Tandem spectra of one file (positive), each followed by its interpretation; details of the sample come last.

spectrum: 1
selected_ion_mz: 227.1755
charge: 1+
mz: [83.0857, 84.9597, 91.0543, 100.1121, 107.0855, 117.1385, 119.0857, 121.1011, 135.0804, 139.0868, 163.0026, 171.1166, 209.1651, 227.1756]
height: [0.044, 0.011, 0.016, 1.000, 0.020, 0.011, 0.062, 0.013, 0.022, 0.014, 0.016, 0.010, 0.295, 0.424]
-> Ion formula C12H23N2O2+; adduct and structure open. Retention 9.0 min.
Annotated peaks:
  83.0857 C6H11+
  100.1121 C6H14N+
  119.0857 C9H11+
  209.1651 C12H21N2O+ (H2O lost)
  227.1756 C12H23N2O2+ (precursor)

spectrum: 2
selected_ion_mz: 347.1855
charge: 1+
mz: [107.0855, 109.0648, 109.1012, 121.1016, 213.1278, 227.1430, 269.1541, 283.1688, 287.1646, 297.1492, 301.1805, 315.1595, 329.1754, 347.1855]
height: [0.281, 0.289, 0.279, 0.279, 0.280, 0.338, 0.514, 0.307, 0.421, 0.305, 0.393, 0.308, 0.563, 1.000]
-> Ion formula C20H27O5+; adduct and structure open. Retention 8.7 min.
Annotated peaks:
  107.0855 C8H11+
  109.0648 C7H9O+
  109.1012 C8H13+
  121.1016 C9H13+
  213.1278 C15H17O+
  227.1430 C16H19O+
  269.1541 C18H21O2+ (C2H6O3 lost)
  283.1688 C19H23O2+ (CH2O2 + H2O lost)
  287.1646 C18H23O3+ (C2H4O2 lost)
  297.1492 C19H21O3+ (CH6O2 lost)
  301.1805 C19H25O3+ (CH2O2 lost)
  315.1595 C19H23O4+ (CH4O lost)
  329.1754 C20H25O4+ (H2O lost)
  347.1855 C20H27O5+ (precursor)

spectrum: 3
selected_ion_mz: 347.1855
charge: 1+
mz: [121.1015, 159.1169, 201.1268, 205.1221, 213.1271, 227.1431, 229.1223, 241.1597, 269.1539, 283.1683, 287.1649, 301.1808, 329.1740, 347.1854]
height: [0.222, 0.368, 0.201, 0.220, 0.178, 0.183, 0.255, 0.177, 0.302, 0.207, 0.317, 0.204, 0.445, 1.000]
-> Ion formula C20H27O5+; adduct and structure open. Retention 8.6 min.
Annotated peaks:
  121.1015 C9H13+
  159.1169 C12H15+
  201.1268 C14H17O+
  205.1221 C13H17O2+
  213.1271 C15H17O+
  227.1431 C16H19O+
  229.1223 C15H17O2+
  241.1597 C17H21O+
  269.1539 C18H21O2+ (C2H6O3 lost)
  287.1649 C18H23O3+ (C2H4O2 lost)
  301.1808 C19H25O3+ (CH2O2 lost)
  329.1740 C20H25O4+ (H2O lost)
  347.1854 C20H27O5+ (precursor)

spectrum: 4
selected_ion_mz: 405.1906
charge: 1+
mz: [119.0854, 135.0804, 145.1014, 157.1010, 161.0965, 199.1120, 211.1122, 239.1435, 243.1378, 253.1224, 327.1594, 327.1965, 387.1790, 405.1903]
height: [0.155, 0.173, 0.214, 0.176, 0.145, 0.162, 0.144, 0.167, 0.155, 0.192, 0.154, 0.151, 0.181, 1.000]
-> Ion C22H29O7+, likely [M+H]+ of C22H28O7; structure open. Retention 8.5 min.
Annotated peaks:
  119.0854 C9H11+
  135.0804 C9H11O+
  145.1014 C11H13+
  157.1010 C12H13+
  161.0965 C11H13O+
  199.1120 C14H15O+
  211.1122 C15H15O+
  239.1435 C17H19O+
  243.1378 C16H19O2+
  253.1224 C17H17O2+
  327.1594 C20H23O4+ (C2H6O3 lost)
  327.1965 C21H27O3+ (CH2O4 lost)
  387.1790 C22H27O6+ (H2O lost)
  405.1903 C22H29O7+ (precursor)

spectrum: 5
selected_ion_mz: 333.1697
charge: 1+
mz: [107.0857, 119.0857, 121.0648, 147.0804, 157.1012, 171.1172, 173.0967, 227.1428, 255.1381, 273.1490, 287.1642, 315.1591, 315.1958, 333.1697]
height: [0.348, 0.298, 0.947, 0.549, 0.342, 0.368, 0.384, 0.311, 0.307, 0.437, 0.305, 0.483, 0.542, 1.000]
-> Ion formula C19H25O5+; adduct and structure open. Retention 8.6 min.
Annotated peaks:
  107.0857 C8H11+
  119.0857 C9H11+
  121.0648 C8H9O+
  147.0804 C10H11O+
  157.1012 C12H13+
  171.1172 C13H15+
  173.0967 C12H13O+
  227.1428 C16H19O+
  255.1381 C17H19O2+ (C2H6O3 lost)
  273.1490 C17H21O3+ (C2H4O2 lost)
  287.1642 C18H23O3+ (CH2O2 lost)
  315.1591 C19H23O4+ (H2O lost)
  333.1697 C19H25O5+ (precursor)

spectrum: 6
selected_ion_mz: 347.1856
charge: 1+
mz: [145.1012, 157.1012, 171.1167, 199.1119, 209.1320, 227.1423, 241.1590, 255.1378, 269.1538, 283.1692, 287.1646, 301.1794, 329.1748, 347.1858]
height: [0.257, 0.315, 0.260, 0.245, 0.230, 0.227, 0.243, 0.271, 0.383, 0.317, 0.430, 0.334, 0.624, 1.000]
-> Ion formula C20H27O5+; adduct and structure open. Retention 8.4 min.
Annotated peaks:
  145.1012 C11H13+
  157.1012 C12H13+
  171.1167 C13H15+
  199.1119 C14H15O+
  209.1320 C16H17+
  227.1423 C16H19O+
  241.1590 C17H21O+
  255.1378 C17H19O2+ (C3H8O3 lost)
  269.1538 C18H21O2+ (C2H6O3 lost)
  283.1692 C19H23O2+ (CH2O2 + H2O lost)
  287.1646 C18H23O3+ (C2H4O2 lost)
  301.1794 C19H25O3+ (CH2O2 lost)
  329.1748 C20H25O4+ (H2O lost)
  347.1858 C20H27O5+ (precursor)

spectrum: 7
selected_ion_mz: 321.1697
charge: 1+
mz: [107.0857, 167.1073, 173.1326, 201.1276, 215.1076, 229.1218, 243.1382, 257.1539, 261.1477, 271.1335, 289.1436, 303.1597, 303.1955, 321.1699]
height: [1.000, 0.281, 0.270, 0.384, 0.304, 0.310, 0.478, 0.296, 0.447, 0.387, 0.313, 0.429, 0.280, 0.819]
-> Ion C18H25O5+, likely [M+H]+ of C18H24O5; structure open. Retention 8.6 min.
Annotated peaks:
  107.0857 C8H11+
  167.1073 C10H15O2+
  173.1326 C13H17+
  201.1276 C14H17O+
  215.1076 C14H15O2+
  229.1218 C15H17O2+ (C3H8O3 lost)
  243.1382 C16H19O2+ (C2H6O3 lost)
  257.1539 C17H21O2+ (CH2O2 + H2O lost)
  261.1477 C16H21O3+ (C2H4O2 lost)
  271.1335 C17H19O3+ (CH6O2 lost)
  289.1436 C17H21O4+ (CH4O lost)
  303.1597 C18H23O4+ (H2O lost)
  321.1699 C18H25O5+ (precursor)

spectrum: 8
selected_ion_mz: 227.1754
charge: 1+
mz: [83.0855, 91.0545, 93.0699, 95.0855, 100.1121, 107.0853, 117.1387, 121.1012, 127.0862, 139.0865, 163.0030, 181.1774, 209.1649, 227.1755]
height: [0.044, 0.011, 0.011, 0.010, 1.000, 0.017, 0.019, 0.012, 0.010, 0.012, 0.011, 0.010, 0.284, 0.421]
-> Ion formula C12H23N2O2+; adduct and structure open. Retention 9.2 min.
Annotated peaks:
  83.0855 C6H11+
  100.1121 C6H14N+
  209.1649 C12H21N2O+ (H2O lost)
  227.1755 C12H23N2O2+ (precursor)

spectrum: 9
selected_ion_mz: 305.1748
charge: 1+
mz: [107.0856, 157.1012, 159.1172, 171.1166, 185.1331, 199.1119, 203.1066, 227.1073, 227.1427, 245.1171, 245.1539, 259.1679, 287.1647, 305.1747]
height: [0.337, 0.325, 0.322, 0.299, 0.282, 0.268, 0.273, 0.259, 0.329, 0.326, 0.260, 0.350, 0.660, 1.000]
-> Ion formula C18H25O4+; adduct and structure open. Retention 8.9 min.
Annotated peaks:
  107.0856 C8H11+
  157.1012 C12H13+
  159.1172 C12H15+
  171.1166 C13H15+
  185.1331 C14H17+
  199.1119 C14H15O+
  203.1066 C13H15O2+
  227.1073 C15H15O2+ (C3H10O2 lost)
  227.1427 C16H19O+ (C2H6O3 lost)
  245.1171 C15H17O3+ (C3H8O lost)
  245.1539 C16H21O2+ (C2H4O2 lost)
  287.1647 C18H23O3+ (H2O lost)
  305.1747 C18H25O4+ (precursor)

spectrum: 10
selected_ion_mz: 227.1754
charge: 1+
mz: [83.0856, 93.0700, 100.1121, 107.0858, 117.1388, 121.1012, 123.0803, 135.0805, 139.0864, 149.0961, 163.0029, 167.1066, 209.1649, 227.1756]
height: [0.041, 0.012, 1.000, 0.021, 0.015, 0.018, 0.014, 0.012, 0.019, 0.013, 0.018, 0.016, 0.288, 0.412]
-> Ion formula C12H23N2O2+; adduct and structure open. Retention 8.7 min.
Annotated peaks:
  83.0856 C6H11+
  100.1121 C6H14N+
  209.1649 C12H21N2O+ (H2O lost)
  227.1756 C12H23N2O2+ (precursor)

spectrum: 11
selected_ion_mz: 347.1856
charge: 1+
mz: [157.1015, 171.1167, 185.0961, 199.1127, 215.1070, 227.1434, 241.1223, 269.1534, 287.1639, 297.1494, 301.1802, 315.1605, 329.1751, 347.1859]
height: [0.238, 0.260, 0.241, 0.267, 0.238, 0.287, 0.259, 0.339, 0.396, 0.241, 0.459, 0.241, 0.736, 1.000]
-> Ion formula C20H27O5+; adduct and structure open. Retention 8.3 min.
Annotated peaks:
  157.1015 C12H13+
  171.1167 C13H15+
  185.0961 C13H13O+
  199.1127 C14H15O+
  215.1070 C14H15O2+
  227.1434 C16H19O+
  241.1223 C16H17O2+
  269.1534 C18H21O2+ (C2H6O3 lost)
  287.1639 C18H23O3+ (C2H4O2 lost)
  297.1494 C19H21O3+ (CH6O2 lost)
  301.1802 C19H25O3+ (CH2O2 lost)
  329.1751 C20H25O4+ (H2O lost)
  347.1859 C20H27O5+ (precursor)

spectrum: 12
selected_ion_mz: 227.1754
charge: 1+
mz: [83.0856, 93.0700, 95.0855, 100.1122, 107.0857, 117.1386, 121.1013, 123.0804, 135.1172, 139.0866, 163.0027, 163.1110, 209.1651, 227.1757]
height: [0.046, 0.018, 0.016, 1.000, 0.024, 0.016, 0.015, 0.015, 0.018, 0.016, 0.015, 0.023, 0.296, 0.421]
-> Ion formula C12H23N2O2+; adduct and structure open. Retention 8.6 min.
Annotated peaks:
  83.0856 C6H11+
  100.1122 C6H14N+
  209.1651 C12H21N2O+ (H2O lost)
  227.1757 C12H23N2O2+ (precursor)

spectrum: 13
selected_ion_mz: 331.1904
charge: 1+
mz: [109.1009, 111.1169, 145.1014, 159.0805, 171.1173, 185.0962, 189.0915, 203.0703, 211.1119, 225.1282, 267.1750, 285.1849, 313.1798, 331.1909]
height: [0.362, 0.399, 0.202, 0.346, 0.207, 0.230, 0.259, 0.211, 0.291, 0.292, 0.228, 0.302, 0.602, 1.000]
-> Ion formula C20H27O4+; adduct and structure open. Retention 9.0 min.
Annotated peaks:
  109.1009 C8H13+
  111.1169 C8H15+
  145.1014 C11H13+
  159.0805 C11H11O+
  171.1173 C13H15+
  185.0962 C13H13O+
  189.0915 C12H13O2+
  203.0703 C12H11O3+
  211.1119 C15H15O+
  225.1282 C16H17O+
  267.1750 C19H23O+ (CH2O2 + H2O lost)
  285.1849 C19H25O2+ (CH2O2 lost)
  313.1798 C20H25O3+ (H2O lost)
  331.1909 C20H27O4+ (precursor)

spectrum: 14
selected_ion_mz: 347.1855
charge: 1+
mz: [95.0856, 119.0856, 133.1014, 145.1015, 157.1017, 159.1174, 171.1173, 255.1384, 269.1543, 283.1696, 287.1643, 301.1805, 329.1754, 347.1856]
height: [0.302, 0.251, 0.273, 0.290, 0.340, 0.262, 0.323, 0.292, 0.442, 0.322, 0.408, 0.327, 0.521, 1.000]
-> Ion formula C20H27O5+; adduct and structure open. Retention 9.0 min.
Annotated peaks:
  95.0856 C7H11+
  119.0856 C9H11+
  133.1014 C10H13+
  145.1015 C11H13+
  157.1017 C12H13+
  159.1174 C12H15+
  171.1173 C13H15+
  255.1384 C17H19O2+ (C3H8O3 lost)
  269.1543 C18H21O2+ (C2H6O3 lost)
  283.1696 C19H23O2+ (CH2O2 + H2O lost)
  287.1643 C18H23O3+ (C2H4O2 lost)
  301.1805 C19H25O3+ (CH2O2 lost)
  329.1754 C20H25O4+ (H2O lost)
  347.1856 C20H27O5+ (precursor)

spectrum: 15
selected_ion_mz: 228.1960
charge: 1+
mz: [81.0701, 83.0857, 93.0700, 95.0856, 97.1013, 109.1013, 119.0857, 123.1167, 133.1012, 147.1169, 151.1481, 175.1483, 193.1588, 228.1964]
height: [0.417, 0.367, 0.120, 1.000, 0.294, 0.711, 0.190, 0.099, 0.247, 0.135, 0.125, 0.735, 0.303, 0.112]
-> Ion formula C13H26NO2+; adduct and structure open. Likely class: Fatty Acyls. Retention 8.1 min.
Annotated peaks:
  81.0701 C6H9+
  83.0857 C6H11+
  93.0700 C7H9+
  95.0856 C7H11+
  97.1013 C7H13+
  109.1013 C8H13+
  119.0857 C9H11+
  123.1167 C9H15+
  133.1012 C10H13+ (C3H13NO2 lost)
  147.1169 C11H15+ (C2H11NO2 lost)
  151.1481 C11H19+ (C2H7NO2 lost)
  175.1483 C13H19+ (2 H2O + NH3 lost)
  193.1588 C13H21O+ (H2O + NH3 lost)
  228.1964 C13H26NO2+ (precursor)

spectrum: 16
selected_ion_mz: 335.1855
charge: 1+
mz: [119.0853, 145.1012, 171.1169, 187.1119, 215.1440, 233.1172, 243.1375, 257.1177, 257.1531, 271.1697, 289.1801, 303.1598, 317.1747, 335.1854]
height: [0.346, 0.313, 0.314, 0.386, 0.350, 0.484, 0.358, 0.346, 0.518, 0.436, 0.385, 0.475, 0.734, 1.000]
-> Ion formula C19H27O5+; adduct and structure open. Retention 8.7 min.
Annotated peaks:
  119.0853 C9H11+
  145.1012 C11H13+
  171.1169 C13H15+
  187.1119 C13H15O+
  215.1440 C15H19O+
  233.1172 C14H17O3+
  243.1375 C16H19O2+ (C3H8O3 lost)
  257.1177 C16H17O3+ (C3H10O2 lost)
  257.1531 C17H21O2+ (C2H6O3 lost)
  271.1697 C18H23O2+ (CH2O2 + H2O lost)
  289.1801 C18H25O3+ (CH2O2 lost)
  303.1598 C18H23O4+ (CH4O lost)
  317.1747 C19H25O4+ (H2O lost)
  335.1854 C19H27O5+ (precursor)

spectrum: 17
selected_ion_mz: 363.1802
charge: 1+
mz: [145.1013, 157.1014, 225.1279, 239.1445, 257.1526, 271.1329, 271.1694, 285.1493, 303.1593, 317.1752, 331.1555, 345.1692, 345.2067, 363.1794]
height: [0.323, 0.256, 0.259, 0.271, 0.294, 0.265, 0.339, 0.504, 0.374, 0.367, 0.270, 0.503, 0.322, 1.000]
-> Ion formula C20H27O6+; adduct and structure open. Retention 8.4 min.
Annotated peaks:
  145.1013 C11H13+
  157.1014 C12H13+
  225.1279 C16H17O+
  271.1329 C17H19O3+ (C3H8O3 lost)
  271.1694 C18H23O2+ (C2H4O4 lost)
  285.1493 C18H21O3+ (C2H6O3 lost)
  303.1593 C18H23O4+ (C2H4O2 lost)
  317.1752 C19H25O4+ (CH2O2 lost)
  345.1692 C20H25O5+ (H2O lost)
  363.1794 C20H27O6+ (precursor)

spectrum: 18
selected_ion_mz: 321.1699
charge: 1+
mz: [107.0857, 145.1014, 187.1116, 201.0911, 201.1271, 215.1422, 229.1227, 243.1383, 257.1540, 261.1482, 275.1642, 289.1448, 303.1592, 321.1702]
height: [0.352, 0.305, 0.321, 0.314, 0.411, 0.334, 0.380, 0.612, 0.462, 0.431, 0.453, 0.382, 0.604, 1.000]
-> Ion formula C18H25O5+; adduct and structure open. Retention 8.1 min.
Annotated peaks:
  107.0857 C8H11+
  145.1014 C11H13+
  187.1116 C13H15O+
  201.0911 C13H13O2+
  201.1271 C14H17O+
  215.1422 C15H19O+
  229.1227 C15H17O2+ (C3H8O3 lost)
  243.1383 C16H19O2+ (C2H6O3 lost)
  257.1540 C17H21O2+ (CH2O2 + H2O lost)
  261.1482 C16H21O3+ (C2H4O2 lost)
  275.1642 C17H23O3+ (CH2O2 lost)
  303.1592 C18H23O4+ (H2O lost)
  321.1702 C18H25O5+ (precursor)

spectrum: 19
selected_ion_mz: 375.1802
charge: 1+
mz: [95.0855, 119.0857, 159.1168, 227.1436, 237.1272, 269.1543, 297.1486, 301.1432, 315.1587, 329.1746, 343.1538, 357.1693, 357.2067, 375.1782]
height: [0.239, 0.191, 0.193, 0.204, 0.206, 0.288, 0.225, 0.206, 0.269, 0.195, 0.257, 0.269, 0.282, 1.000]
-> Ion formula C21H27O6+; adduct and structure open. Retention 8.8 min.
Annotated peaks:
  95.0855 C7H11+
  119.0857 C9H11+
  159.1168 C12H15+
  227.1436 C16H19O+
  237.1272 C17H17O+
  269.1543 C18H21O2+
  297.1486 C19H21O3+ (C2H6O3 lost)
  301.1432 C18H21O4+ (C3H6O2 lost)
  315.1587 C19H23O4+ (C2H4O2 lost)
  329.1746 C20H25O4+ (CH2O2 lost)
  343.1538 C20H23O5+ (CH4O lost)
  357.1693 C21H25O5+ (H2O lost)
  375.1782 C21H27O6+ (precursor)

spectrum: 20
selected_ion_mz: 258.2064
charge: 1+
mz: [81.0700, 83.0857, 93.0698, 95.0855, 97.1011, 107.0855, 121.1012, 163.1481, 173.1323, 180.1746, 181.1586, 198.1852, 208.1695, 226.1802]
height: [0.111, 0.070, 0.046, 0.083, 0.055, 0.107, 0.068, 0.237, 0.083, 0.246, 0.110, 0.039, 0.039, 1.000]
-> Ion C14H28NO3+, likely [M+H]+ of C14H27NO3; structure open. Likely class: Fatty Acyls. Retention 9.2 min.
Candidates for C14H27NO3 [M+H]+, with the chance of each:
  COC(=O)CCCCCCCCCCCC(N)=O (in silico) (0.09)
  14-amino-14-oxotetradecanoic acid, NC(=O)CCCCCCCCCCCCC(=O)O (in silico) (0.03)
  not listed (0.88)
Annotated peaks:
  81.0700 C6H9+
  83.0857 C6H11+
  93.0698 C7H9+
  95.0855 C7H11+
  97.1011 C7H13+
  107.0855 C8H11+
  121.1012 C9H13+
  163.1481 C12H19+ (C2H9NO3 lost)
  173.1323 C13H17+ (CH11NO3 lost)
  180.1746 C12H22N+ (C2H6O3 lost)
  181.1586 C12H21O+ (C2H7NO2 lost)
  226.1802 C13H24NO2+ (CH4O lost)

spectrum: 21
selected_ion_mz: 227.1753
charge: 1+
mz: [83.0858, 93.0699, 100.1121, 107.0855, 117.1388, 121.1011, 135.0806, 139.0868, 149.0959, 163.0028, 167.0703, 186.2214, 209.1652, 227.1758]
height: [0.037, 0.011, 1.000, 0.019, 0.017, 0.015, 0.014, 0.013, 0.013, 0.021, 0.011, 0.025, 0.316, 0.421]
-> Ion formula C12H23N2O2+; adduct and structure open. Retention 8.9 min.
Annotated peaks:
  100.1121 C6H14N+
  209.1652 C12H21N2O+ (H2O lost)
  227.1758 C12H23N2O2+ (precursor)

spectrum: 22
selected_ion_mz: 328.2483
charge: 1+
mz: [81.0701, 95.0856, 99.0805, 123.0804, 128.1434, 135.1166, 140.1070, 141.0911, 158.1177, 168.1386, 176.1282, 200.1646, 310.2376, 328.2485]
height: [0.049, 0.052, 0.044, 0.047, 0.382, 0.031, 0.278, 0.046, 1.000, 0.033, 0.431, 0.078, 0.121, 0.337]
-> C18H33NO4, [M+H]+: CC(C)CC1NC(=O)CCCCCCCC(C)OC(=O)CC1O or an isomer (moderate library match). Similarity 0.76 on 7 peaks. Retention 9.0 min.
Annotated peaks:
  123.0804 C8H11O+
  135.1166 C10H15+
  140.1070 C8H14NO+
  158.1177 C8H16NO2+
  176.1282 C8H18NO3+
  310.2376 C18H32NO3+ (H2O lost)
  328.2485 C18H34NO4+ (precursor)

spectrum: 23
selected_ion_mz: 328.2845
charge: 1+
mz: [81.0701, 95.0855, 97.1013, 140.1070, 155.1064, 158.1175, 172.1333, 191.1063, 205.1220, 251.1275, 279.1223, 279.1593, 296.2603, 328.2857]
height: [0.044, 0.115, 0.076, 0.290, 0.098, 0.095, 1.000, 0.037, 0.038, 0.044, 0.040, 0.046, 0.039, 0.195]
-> Ion formula C19H38NO3+; adduct and structure open. Retention 9.3 min.
Annotated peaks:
  81.0701 C6H9+
  95.0855 C7H11+
  97.1013 C7H13+
  140.1070 C8H14NO+
  155.1064 C9H15O2+
  158.1175 C8H16NO2+
  172.1333 C9H18NO2+
  328.2857 C19H38NO3+ (precursor)

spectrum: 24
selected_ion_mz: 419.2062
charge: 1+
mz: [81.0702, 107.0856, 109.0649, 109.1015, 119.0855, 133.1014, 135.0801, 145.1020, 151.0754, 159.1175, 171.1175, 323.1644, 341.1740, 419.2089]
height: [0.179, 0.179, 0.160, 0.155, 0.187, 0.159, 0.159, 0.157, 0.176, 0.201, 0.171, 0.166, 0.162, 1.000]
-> Ion formula C23H31O7+; adduct and structure open. Retention 9.0 min.
Annotated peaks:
  81.0702 C6H9+
  107.0856 C8H11+
  109.0649 C7H9O+
  109.1015 C8H13+
  119.0855 C9H11+
  133.1014 C10H13+
  135.0801 C9H11O+
  145.1020 C11H13+
  151.0754 C9H11O2+
  159.1175 C12H15+
  171.1175 C13H15+
  323.1644 C21H23O3+ (C2H8O4 lost)
  341.1740 C21H25O4+ (C2H6O3 lost)
  419.2089 C23H31O7+ (precursor)

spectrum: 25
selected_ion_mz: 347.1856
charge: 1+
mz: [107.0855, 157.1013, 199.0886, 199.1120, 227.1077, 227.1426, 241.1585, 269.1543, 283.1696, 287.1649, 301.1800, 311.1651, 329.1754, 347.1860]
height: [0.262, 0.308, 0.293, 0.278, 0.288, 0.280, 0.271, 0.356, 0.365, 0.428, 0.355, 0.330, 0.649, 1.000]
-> Ion formula C20H27O5+; adduct and structure open. Retention 8.2 min.
Annotated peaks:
  107.0855 C8H11+
  157.1013 C12H13+
  199.1120 C14H15O+
  227.1077 C15H15O2+
  227.1426 C16H19O+
  241.1585 C17H21O+
  269.1543 C18H21O2+ (C2H6O3 lost)
  283.1696 C19H23O2+ (CH2O2 + H2O lost)
  287.1649 C18H23O3+ (C2H4O2 lost)
  301.1800 C19H25O3+ (CH2O2 lost)
  311.1651 C20H23O3+ (2 H2O lost)
  329.1754 C20H25O4+ (H2O lost)
  347.1860 C20H27O5+ (precursor)

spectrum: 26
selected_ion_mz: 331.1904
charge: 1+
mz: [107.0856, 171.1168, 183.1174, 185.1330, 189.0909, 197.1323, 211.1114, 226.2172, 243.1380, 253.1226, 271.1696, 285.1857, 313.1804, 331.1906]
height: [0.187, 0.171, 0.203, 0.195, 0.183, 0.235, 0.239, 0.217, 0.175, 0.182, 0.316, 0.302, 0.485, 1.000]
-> Ion formula C20H27O4+; adduct and structure open. Retention 9.1 min.
Annotated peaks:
  107.0856 C8H11+
  171.1168 C13H15+
  183.1174 C14H15+
  185.1330 C14H17+
  189.0909 C12H13O2+
  197.1323 C15H17+
  211.1114 C15H15O+
  243.1380 C16H19O2+ (C4H8O2 lost)
  253.1226 C17H17O2+ (C3H10O2 lost)
  271.1696 C18H23O2+ (C2H4O2 lost)
  285.1857 C19H25O2+ (CH2O2 lost)
  313.1804 C20H25O3+ (H2O lost)
  331.1906 C20H27O4+ (precursor)

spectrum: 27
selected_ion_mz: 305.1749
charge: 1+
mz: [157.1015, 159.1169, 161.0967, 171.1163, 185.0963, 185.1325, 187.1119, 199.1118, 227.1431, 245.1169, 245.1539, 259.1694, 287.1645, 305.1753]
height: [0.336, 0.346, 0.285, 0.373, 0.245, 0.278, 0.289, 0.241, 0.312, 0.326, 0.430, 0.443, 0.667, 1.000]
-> Ion formula C18H25O4+; adduct and structure open. Retention 9.1 min.
Annotated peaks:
  157.1015 C12H13+
  159.1169 C12H15+
  161.0967 C11H13O+
  171.1163 C13H15+
  185.0963 C13H13O+
  185.1325 C14H17+
  187.1119 C13H15O+
  199.1118 C14H15O+
  227.1431 C16H19O+ (C2H6O3 lost)
  245.1169 C15H17O3+ (C3H8O lost)
  245.1539 C16H21O2+ (C2H4O2 lost)
  259.1694 C17H23O2+ (CH2O2 lost)
  287.1645 C18H23O3+ (H2O lost)
  305.1753 C18H25O4+ (precursor)

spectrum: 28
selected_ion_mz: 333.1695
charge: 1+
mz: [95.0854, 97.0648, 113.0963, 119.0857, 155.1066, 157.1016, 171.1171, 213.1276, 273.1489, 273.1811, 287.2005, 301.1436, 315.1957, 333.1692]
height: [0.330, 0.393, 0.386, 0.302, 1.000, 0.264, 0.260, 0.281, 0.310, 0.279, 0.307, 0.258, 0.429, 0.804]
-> Ion formula C19H25O5+; adduct and structure open. Retention 9.2 min.
Annotated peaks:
  95.0854 C7H11+
  97.0648 C6H9O+
  113.0963 C7H13O+
  119.0857 C9H11+
  155.1066 C9H15O2+
  157.1016 C12H13+
  171.1171 C13H15+
  213.1276 C15H17O+
  273.1489 C17H21O3+ (C2H4O2 lost)
  301.1436 C18H21O4+ (CH4O lost)
  333.1692 C19H25O5+ (precursor)

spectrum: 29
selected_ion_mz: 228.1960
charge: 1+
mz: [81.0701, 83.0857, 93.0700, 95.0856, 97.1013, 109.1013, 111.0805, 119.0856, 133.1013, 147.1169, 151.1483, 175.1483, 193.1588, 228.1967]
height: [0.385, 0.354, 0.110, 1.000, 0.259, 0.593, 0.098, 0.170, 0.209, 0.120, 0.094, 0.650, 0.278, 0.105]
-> Ion formula C13H26NO2+; adduct and structure open. Retention 8.2 min.
Annotated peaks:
  81.0701 C6H9+
  83.0857 C6H11+
  93.0700 C7H9+
  95.0856 C7H11+
  97.1013 C7H13+
  109.1013 C8H13+
  111.0805 C7H11O+
  119.0856 C9H11+
  133.1013 C10H13+ (C3H13NO2 lost)
  147.1169 C11H15+ (C2H11NO2 lost)
  151.1483 C11H19+ (C2H7NO2 lost)
  175.1483 C13H19+ (2 H2O + NH3 lost)
  193.1588 C13H21O+ (H2O + NH3 lost)
  228.1967 C13H26NO2+ (precursor)

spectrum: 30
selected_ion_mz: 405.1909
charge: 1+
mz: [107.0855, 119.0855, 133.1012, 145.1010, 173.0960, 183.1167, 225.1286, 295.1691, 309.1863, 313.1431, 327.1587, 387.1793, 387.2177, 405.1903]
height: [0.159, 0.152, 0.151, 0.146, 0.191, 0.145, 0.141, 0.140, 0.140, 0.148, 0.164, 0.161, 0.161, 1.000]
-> Ion formula C22H29O7+; adduct and structure open. Retention 8.7 min.
Candidates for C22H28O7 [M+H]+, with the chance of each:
  COC(=O)C1CC(OC)C(=O)C2C1(C)CCC1C(=O)OC(c3ccoc3)CC12C (0.15)
  not listed (0.85)
Annotated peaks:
  107.0855 C8H11+
  119.0855 C9H11+
  133.1012 C10H13+
  145.1010 C11H13+
  173.0960 C12H13O+
  183.1167 C14H15+
  295.1691 C20H23O2+
  313.1431 C19H21O4+ (C3H8O3 lost)
  327.1587 C20H23O4+ (C2H6O3 lost)
  387.1793 C22H27O6+ (H2O lost)
  405.1903 C22H29O7+ (precursor)

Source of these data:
Source given for the study: environmental samples
Mass spectrometer: Q Exactive
Method: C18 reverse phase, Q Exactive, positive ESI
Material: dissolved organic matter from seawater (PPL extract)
Extract: solid phase extraction (PPL), methanol
Title: Lab ETNP 2017 and 2018
